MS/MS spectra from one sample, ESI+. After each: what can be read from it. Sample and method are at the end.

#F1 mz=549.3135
(83.086,10) [C6H11+] (87.044,6) [C4H7O2+] (88.039,1) (99.044,1) (101.060,1) (107.085,3) [C8H11+] (109.101,1) (113.059,13) [C6H9O2+] (125.096,2) [C8H13O+] (169.122,14) [C10H17O2+] (212.164,1) [C12H22NO2+] (251.172,1) [C12H24N2NaO2+] (255.170,1) [C13H23N2O3+] (277.152,2) [C13H22N2NaO3+] (319.198,2) [C16H28N2NaO3+] (321.178,12) [C15H26N2NaO4+] (363.226,1) (381.198,1) (407.214,15) [C19H32N2NaO6+] (461.298,2) [C24H42N2NaO5+ (C3H4O3 lost)] (463.277,21) [C23H40N2NaO6+ (C4H6O2 lost)] (505.324,2) [C26H46N2NaO6+ (CO2 lost)] (549.314,100) [precursor]
Assignment: Ion C27H46N2NaO8+, likely [M+Na]+ of C27H46N2O8; structure open. Likely class: Carboxylic acids and derivatives. Confidence 0.91. RT 331 s.

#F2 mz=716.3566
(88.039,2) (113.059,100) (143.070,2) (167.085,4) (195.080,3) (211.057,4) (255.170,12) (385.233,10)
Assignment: Unknown. RT 342 s.

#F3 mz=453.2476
(81.070,9) [C6H9+] (83.086,4) [C6H11+] (95.049,2) (95.085,2) (107.085,4) [C8H11+] (109.065,6) [C7H9O+] (109.101,12) [C8H13+] (113.059,100) [C6H9O2+] (121.101,3) (123.080,3) (123.117,41) [C9H15+] (129.054,4) [C6H9O3+] (133.101,5) [C10H13+] (151.075,4) (151.112,33) [C10H15O+] (207.138,8) [C13H19O2+] (235.133,30) [C14H19O3+] (279.158,2) (357.154,3) (371.169,3) (453.247,17) [precursor]
Assignment: Composition C24H37O8+; not identified further. Confidence 0.95. RT 333 s.

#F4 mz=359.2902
(83.086,3) (98.096,5) [C6H12N+] (112.076,8) [C6H10NO+] (112.112,8) [C7H14N+] (123.117,2) (126.091,3) (126.127,4) (140.143,2) (151.111,2) (168.138,46) [C10H18NO+] (183.149,4) (185.165,100) [C10H21N2O+] (211.144,9) (229.154,4) [C11H21N2O3+] (285.217,56) [C15H29N2O3+ (C4H10O lost)]
Assignment: Ion C19H39N2O4+, likely [M+H]+ of C19H38N2O4; structure open. Confidence 0.99. RT 321 s.
Possible structures for C19H38N2O4 [M+H]+ (probability): butyl N-[9-(butoxycarbonylamino)nonyl]carbamate, CCCCOC(=O)NCCCCCCCCCNC(=O)OCCCC, p=0.24 | other, p=0.76

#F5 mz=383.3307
(81.070,13) [C6H9+] (83.049,2) [C5H7O+] (83.086,3) [C6H11+] (93.070,4) [C7H9+] (95.086,11) [C7H11+] (97.065,4) [C6H9O+] (97.101,2) [C7H13+] (105.070,1) [C8H9+] (107.086,4) [C8H11+] (109.065,2) [C7H9O+] (109.101,6) [C8H13+] (111.117,2) [C8H15+] (119.085,2) [C9H11+] (121.101,4) [C9H13+] (123.117,3) [C9H15+] (133.101,2) [C10H13+] (135.117,8) [C10H15+] (137.133,1) [C10H17+] (145.101,2) [C11H13+] (147.080,1) [C10H11O+] (149.096,3) [C10H13O+] (149.132,5) [C11H17+] (151.148,1) [C11H19+] (157.101,1) [C12H13+] (161.096,9) [C11H13O+] (161.133,1) [C12H17+] (163.112,3) [C11H15O+] (163.148,8) [C12H19+] (165.164,2) [C12H21+] (171.116,1) [C13H15+] (175.112,6) [C12H15O+] (177.164,3) [C13H21+] (191.179,2) [C14H23+] (247.242,16) [C18H31+] (365.319,1) [C27H41+ (H2O lost)] (383.331,100) [precursor]
Assignment: Ion C27H43O+, likely [M+H]+ of C27H42O; structure open. Likely class: Steroids and steroid derivatives. Confidence 0.81. RT 473 s.
Possible structures for C27H42O [M+H]+ (probability): 3,5-cholestadien-7-one, CC(C)CCCC(C)C1CCC2C3C(=O)C=C4C=CCCC4(C)C3CCC12C, p=0.20 | CC(C)CCCC(C)C1CCC2C3=CC=C4CC(=O)CCC4(C)C3CCC21C, p=0.18 | other, p=0.62

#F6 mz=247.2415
(79.054,8) [C6H7+] (81.070,23) [C6H9+] (83.086,6) [C6H11+] (85.101,1) (91.054,1) (93.070,20) [C7H9+] (95.085,27) [C7H11+] (97.065,1) (97.101,6) [C7H13+] (107.085,21) [C8H11+] (109.101,19) [C8H13+] (111.117,1) (121.101,39) [C9H13+] (123.117,9) [C9H15+] (124.087,7) (133.065,4) (135.117,38) [C10H15+] (137.132,5) [C10H17+] (149.132,28) [C11H17+ (C7H14 lost)] (151.148,5) [C11H19+ (C7H12 lost)] (163.148,20) [C12H19+ (C6H12 lost)] (165.164,5) [C12H21+ (C6H10 lost)] (177.164,14) [C13H21+ (C5H10 lost)] (179.179,2) [C13H23+ (C5H8 lost)] (191.179,10) [C14H23+ (C4H8 lost)] (205.195,4) [C15H25+ (C3H6 lost)] (219.210,1) (247.242,100) [precursor]
Assignment: Composition C18H31+; not identified further. Confidence 1.00. RT 339 s.

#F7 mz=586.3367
(87.044,3) (97.101,22) [C7H13+] (125.096,6) [C8H13O+] (135.080,8) [C9H11O+] (143.070,100) [C7H11O3+] (143.106,68) [C8H15O2+] (161.096,10) [C11H13O+] (173.096,19) [C12H13O+] (191.106,28) [C12H15O2+] (209.117,4) [C12H17O3+] (277.143,13) [C16H21O4+]
Assignment: Ion C33H48NO8+, likely [M+NH4]+ of C33H44O8; structure open. Likely class: Benzene and substituted derivatives. Confidence 0.98. RT 343 s.

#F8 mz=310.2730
(79.054,3) (81.070,11) [C6H9+] (83.086,37) [C6H11+] (93.070,5) [C7H9+] (95.085,10) [C7H11+] (97.065,5) [C6H9O+] (97.101,37) [C7H13+] (107.085,7) [C8H11+] (111.080,4) (111.117,6) [C8H15+] (112.112,10) [C7H14N+] (121.101,12) [C9H13+] (130.123,27) [C7H16NO+] (163.148,6) [C12H19+] (181.159,100) [C12H21O+] (292.263,5) [C19H34NO+ (H2O lost)] (310.273,78) [precursor]
Assignment: Composition C19H36NO2+; not identified further. Confidence 0.92. RT 354 s.

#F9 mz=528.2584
(87.044,4) [C4H7O2+] (89.042,2) (113.060,46) [C6H9O2+] (127.075,7) [C7H11O2+] (135.080,14) [C9H11O+] (141.054,29) [C7H9O3+] (143.070,68) [C7H11O3+] (153.091,9) [C9H13O2+] (155.107,4) (157.086,2) (159.080,5) [C11H11O+] (171.080,21) [C12H11O+] (171.101,5) [C9H15O3+] (173.096,43) [C12H13O+] (183.080,2) (189.091,7) [C12H13O2+] (191.106,13) [C12H15O2+] (199.075,8) [C13H11O2+] (207.101,23) [C12H15O3+] (209.117,6) [C12H17O3+] (211.112,40) [C15H15O+] (235.133,2) (237.112,7) [C13H17O4+] (239.106,6) [C16H15O2+] (257.117,100) [C16H17O3+] (273.112,27) [C16H17O4+] (275.127,18) [C16H19O4+] (277.144,7) [C16H21O4+] (303.137,5) [C21H19O2+] (321.147,7) [C21H21O3+] (343.170,4) (361.180,8) [C24H25O3+] (379.190,2) (407.187,2) (447.345,2)
Assignment: Ion C29H38NO8+, likely [M+NH4]+ of C29H34O8; structure open. Likely class: Benzene and substituted derivatives. Confidence 0.99. RT 322 s.

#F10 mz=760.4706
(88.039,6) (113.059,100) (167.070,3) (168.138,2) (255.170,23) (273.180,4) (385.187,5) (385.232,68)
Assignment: No annotation. RT 318 s.

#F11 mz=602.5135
(81.070,2) [C6H9+] (83.086,2) [C6H11+] (95.085,2) [C7H11+] (97.101,2) [C7H13+] (103.054,1) [C8H7+] (105.070,1) [C8H9+] (109.101,1) [C8H13+] (111.117,1) (117.070,1) (121.101,1) (123.044,2) [C7H7O2+] (131.049,4) [C9H7O+] (133.064,1) [C9H9O+] (135.116,1) (137.060,5) [C8H9O2+] (145.065,4) [C10H9O+] (147.044,6) [C9H7O2+] (149.060,25) [C9H9O2+] (151.075,21) [C9H11O2+] (157.065,1) [C11H9O+] (159.080,4) [C11H11O+] (161.059,2) [C10H9O2+] (161.096,1) (163.075,14) [C10H11O2+] (165.054,1) [C9H9O3+] (166.086,2) [C9H12NO2+] (173.060,1) [C11H9O2+] (173.096,1) (175.075,2) [C11H11O2+] (177.091,7) [C11H13O2+] (189.091,1) [C12H13O2+] (191.106,2) [C12H15O2+] (549.465,1) [C38H61O2+ (2 H2O + NH3 lost)] (567.476,6) [C38H63O3+ (H2O + NH3 lost)] (584.506,1) [C38H66NO3+ (H2O lost)] (602.514,100) [precursor]
Assignment: Composition C38H68NO4+; not identified further. Confidence 0.95. RT 414 s.

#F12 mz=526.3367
(81.070,12) [C6H9+] (83.086,40) [C6H11+] (87.044,18) [C4H7O2+] (89.060,2) (95.085,2) (109.065,11) [C7H9O+] (113.060,58) [C6H9O2+] (127.075,17) [C7H11O2+] (137.060,100) [C8H9O2+] (155.070,13) [C8H11O3+] (169.123,12) [C10H17O2+] (237.149,7) [C14H21O3+] (323.185,48) [C18H27O5+]
Assignment: Ion C28H48NO8+, likely [M+NH4]+ of C28H44O8; structure open. Confidence 0.98. RT 396 s.

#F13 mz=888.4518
(87.044,3) (107.049,3) (135.080,44) [C9H11O+] (143.070,100) [C7H11O3+] (161.096,3) (173.096,35) [C12H13O+] (191.106,5) [C12H15O2+] (209.117,48) [C12H17O3+] (259.132,5) [C16H19O3+] (277.143,19) [C16H21O4+] (333.169,4) (635.321,3)
Assignment: Ion C50H66NO13+, likely [M+NH4]+ of C50H62O13; structure open. Likely class: Benzene and substituted derivatives. Confidence 0.90. RT 334 s.
Possible structures for C50H62O13 [M+NH4]+ (probability): C=C(C)C(=O)OCC(O)COc1ccc(C(C)(C)c2ccc(OCC(O)COCC(O)COc3ccc(C(C)(C)c4ccc(OCC(O)COC(=O)C(=C)C)cc4)cc3)cc2)cc1 (in silico), p=0.16 | CC=CC(=O)OCC(O)COc1ccc(C(C)(C)c2ccc(OCC(O)COCC(O)COc3ccc(C(C)(C)c4ccc(OCC(O)COC(=O)C=CC)cc4)cc3)cc2)cc1 (in silico), p=0.05 | other, p=0.79

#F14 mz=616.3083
(87.044,3) (113.060,43) [C6H9O2+] (135.080,7) [C9H11O+] (143.070,100) [C7H11O3+] (173.096,42) [C12H13O+] (191.106,5) [C12H15O2+] (209.117,3) (229.107,4) (259.132,7) [C16H19O3+] (277.143,16) [C16H21O4+] (305.153,5) [C21H21O2+] (495.237,8) [C29H35O7+]
Assignment: Ion C33H46NO10+, likely [M+NH4]+ of C33H42O10; structure open. Likely class: Benzene and substituted derivatives. Confidence 0.95. RT 323 s.

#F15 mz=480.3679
(85.101,10) [C6H13+] (107.049,3) (127.075,100) [C7H11O2+] (135.080,7) [C9H11O+] (163.112,2) (193.122,3) (261.221,48) [C18H29O+] (319.263,4)
Assignment: Best ion formula, uncertain: C28H50NO5+. Confidence 0.85. RT 441 s.

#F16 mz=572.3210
(87.044,3) (113.060,3) (121.065,10) [C8H9O+] (143.070,100) [C7H11O3+] (159.080,16) [C11H11O+] (177.091,4) (195.101,12) [C11H15O3+] (211.096,3) (215.143,4) (251.164,4) (263.127,6) [C15H19O4+] (319.190,15) [C19H27O4+]
Assignment: Ion C32H46NO8+, likely [M+NH4]+ of C32H42O8; structure open. Likely class: Benzene and substituted derivatives. Confidence 0.99. RT 341 s.

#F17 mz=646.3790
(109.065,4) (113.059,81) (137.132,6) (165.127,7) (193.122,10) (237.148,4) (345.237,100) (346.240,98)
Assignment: No confident match or formula. RT 338 s.

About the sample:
Organism or sample type: Homo sapiens
Instrument: Q Exactive
Method: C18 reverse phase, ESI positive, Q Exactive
Clinical group: no disease reported
Material: tooth powder
Extract: methanol-water (1:1)
Study: phase2 1000 teeth
Keywords: Teeth, Stains
